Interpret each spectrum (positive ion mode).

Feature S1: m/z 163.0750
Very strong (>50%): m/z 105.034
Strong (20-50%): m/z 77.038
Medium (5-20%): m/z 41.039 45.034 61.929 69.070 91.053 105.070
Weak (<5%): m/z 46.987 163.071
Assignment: The ion is C10H11O2+. Confidence 1.00. It comes off at 42.9 min.
Candidates, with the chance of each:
- 0.32 Allyl benzoate, C=CCOC(=O)c1ccccc1 as [M+H]+
- 0.07 Benzoylacetone, CC(=O)CC(=O)c1ccccc1 as [M+H]+
- 0.04 cyclopropyl benzoate, O=C(OC1CC1)c1ccccc1 as [M+H]+
- 0.03 3-hydroxypropyl benzoate, O=C(OCCCO)c1ccccc1 as [M+H-H2O]+
- 0.03 2-hydroxypropyl benzoate, CC(O)COC(=O)c1ccccc1 as [M+H-H2O]+
- 0.51 something else
Peaks:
- m/z 41.039 C3H5+
- m/z 45.034 C2H5O+
- m/z 77.038 C6H5+
- m/z 105.034 C7H5O+
- m/z 105.070 C8H9+

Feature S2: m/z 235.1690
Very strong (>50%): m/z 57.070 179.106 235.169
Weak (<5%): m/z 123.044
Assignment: C15H22O2, seen as [M+H]+. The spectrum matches 3,5-Ditert-butyl-4-hydroxybenzaldehyde, CC(C)(C)c1cc(C=O)cc(C(C)(C)C)c1O (MSI level 2). Ambiguous: Petasol (C=C(C)C1CC2(C)C(=CC1=O)CCC(O)C2C) fits too. It comes off at 41.8 min.
Peaks:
- m/z 57.070 C4H9+
- m/z 123.044 C7H7O2+
- m/z 179.106 C11H15O2+
- m/z 235.169 C15H23O2+ precursor

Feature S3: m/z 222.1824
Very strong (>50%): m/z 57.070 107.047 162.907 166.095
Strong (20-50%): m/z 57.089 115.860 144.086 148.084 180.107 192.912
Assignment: Not annotated. It comes off at 40.8 min.

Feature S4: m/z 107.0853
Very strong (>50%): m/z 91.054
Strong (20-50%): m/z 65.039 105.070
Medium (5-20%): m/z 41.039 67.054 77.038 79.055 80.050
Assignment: The ion is C8H11+. Confidence 1.00. It comes off at 41.7 min.
Peaks:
- m/z 41.039 C3H5+
- m/z 65.039 C5H5+
- m/z 67.054 C5H7+
- m/z 77.038 C6H5+
- m/z 79.055 C6H7+
- m/z 91.054 C7H7+

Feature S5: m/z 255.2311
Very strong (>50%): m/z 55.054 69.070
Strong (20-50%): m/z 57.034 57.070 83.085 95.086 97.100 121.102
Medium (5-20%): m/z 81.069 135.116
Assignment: The ion is C16H31O2+. Class: Fatty Acyls. Confidence 1.00. It comes off at 46.4 min.
Peaks:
- m/z 55.054 C4H7+
- m/z 57.070 C4H9+
- m/z 69.070 C5H9+
- m/z 81.069 C6H9+
- m/z 83.085 C6H11+
- m/z 95.086 C7H11+
- m/z 97.100 C7H13+
- m/z 121.102 C9H13+
- m/z 135.116 C10H15+

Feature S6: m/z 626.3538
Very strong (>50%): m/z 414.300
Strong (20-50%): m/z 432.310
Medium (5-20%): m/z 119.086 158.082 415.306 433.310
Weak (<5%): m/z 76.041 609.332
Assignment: Ion C32H52NO11+, likely [M+H]+ of C32H51NO11; structure open. Class: Steroids and steroid derivatives. Confidence 0.92. It comes off at 41.9 min.
Candidates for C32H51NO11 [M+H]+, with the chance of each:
- 0.17 CC(CCC(=O)NCC(=O)O)C1CCC2C3CCC4CC(OC5OC(C(=O)O)C(O)C(O)C5O)CCC4(C)C3CC(O)C12C (in silico)
- 0.15 Glycochenodeoxycholic acid 3-glucuronide, CC(CCC(=O)NCC(=O)O)C1CCC2C3C(O)CC4CC(OC5OC(C(=O)O)C(O)C(O)C5O)CCC4(C)C3CCC12C
- 0.68 something else
Peaks:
- m/z 119.086 C9H11+
- m/z 414.300 C26H40NO3+
- m/z 432.310 C26H42NO4+
- m/z 433.310 C30H41O2+

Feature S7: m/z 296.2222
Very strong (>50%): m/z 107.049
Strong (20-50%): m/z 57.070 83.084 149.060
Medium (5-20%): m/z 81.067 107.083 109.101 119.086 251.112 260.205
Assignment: The ion is C17H30NO3+. Confidence 0.98. It comes off at 42.3 min.
Peaks:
- m/z 57.070 C4H9+
- m/z 107.049 C7H7O+
- m/z 109.101 C8H13+
- m/z 119.086 C9H11+
- m/z 149.060 C9H9O2+

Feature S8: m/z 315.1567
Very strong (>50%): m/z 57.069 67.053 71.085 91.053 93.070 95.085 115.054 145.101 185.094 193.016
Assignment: The ion is C17H24NaO4+. Confidence 0.92. It comes off at 45.8 min.
Peaks:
- m/z 57.069 C4H9+
- m/z 67.053 C5H7+
- m/z 71.085 C5H11+
- m/z 91.053 C7H7+
- m/z 93.070 C7H9+
- m/z 95.085 C7H11+
- m/z 115.054 C9H7+
- m/z 145.101 C11H13+
- m/z 185.094 C11H14NaO+

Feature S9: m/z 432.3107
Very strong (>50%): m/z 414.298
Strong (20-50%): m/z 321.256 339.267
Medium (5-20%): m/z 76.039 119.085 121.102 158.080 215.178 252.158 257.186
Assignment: The ion is C26H42NO4+. Confidence 1.00. It comes off at 44.7 min.
Peaks:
- m/z 76.039 C2H6NO2+
- m/z 119.085 C9H11+
- m/z 252.158 C14H22NO3+
- m/z 321.256 C24H33+
- m/z 339.267 C24H35O+
- m/z 414.298 C26H40NO3+

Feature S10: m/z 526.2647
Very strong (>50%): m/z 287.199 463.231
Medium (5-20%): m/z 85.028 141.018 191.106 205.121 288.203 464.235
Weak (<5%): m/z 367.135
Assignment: Ion C26H40NO10+, likely [M+NH4]+ of C26H36O10; structure open. Class: Prenol lipids. Confidence 0.92. It comes off at 43.4 min.
Peaks:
- m/z 85.028 C4H5O2+
- m/z 141.018 C6H5O4+
- m/z 191.106 C12H15O2+
- m/z 287.199 C19H27O2+
- m/z 463.231 C25H35O8+

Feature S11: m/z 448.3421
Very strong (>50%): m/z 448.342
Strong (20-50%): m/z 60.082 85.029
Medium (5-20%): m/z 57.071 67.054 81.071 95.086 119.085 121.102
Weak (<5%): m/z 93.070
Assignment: The ion is C27H46NO4+. Confidence 0.99. It comes off at 46.4 min.
Peaks:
- m/z 57.071 C4H9+
- m/z 67.054 C5H7+
- m/z 85.029 C4H5O2+
- m/z 93.070 C7H9+
- m/z 95.086 C7H11+
- m/z 119.085 C9H11+
- m/z 121.102 C9H13+
- m/z 448.342 C27H46NO4+ precursor

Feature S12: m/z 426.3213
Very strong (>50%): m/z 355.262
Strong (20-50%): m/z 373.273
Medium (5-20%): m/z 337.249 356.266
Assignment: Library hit: cholic acid; C24H40O5; [M+NH4]+; CC(CCC(=O)O)C1CCC2C3C(O)CC4CC(O)CCC4(C)C3CC(O)C12C. Compound class: Steroids and steroid derivatives. It comes off at 43.9 min.
Peaks:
- m/z 355.262 C24H35O2+
- m/z 373.273 C24H37O3+

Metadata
Organism: Homo sapiens
Acquired on: 6545 Q-TOF LC/MS
Project: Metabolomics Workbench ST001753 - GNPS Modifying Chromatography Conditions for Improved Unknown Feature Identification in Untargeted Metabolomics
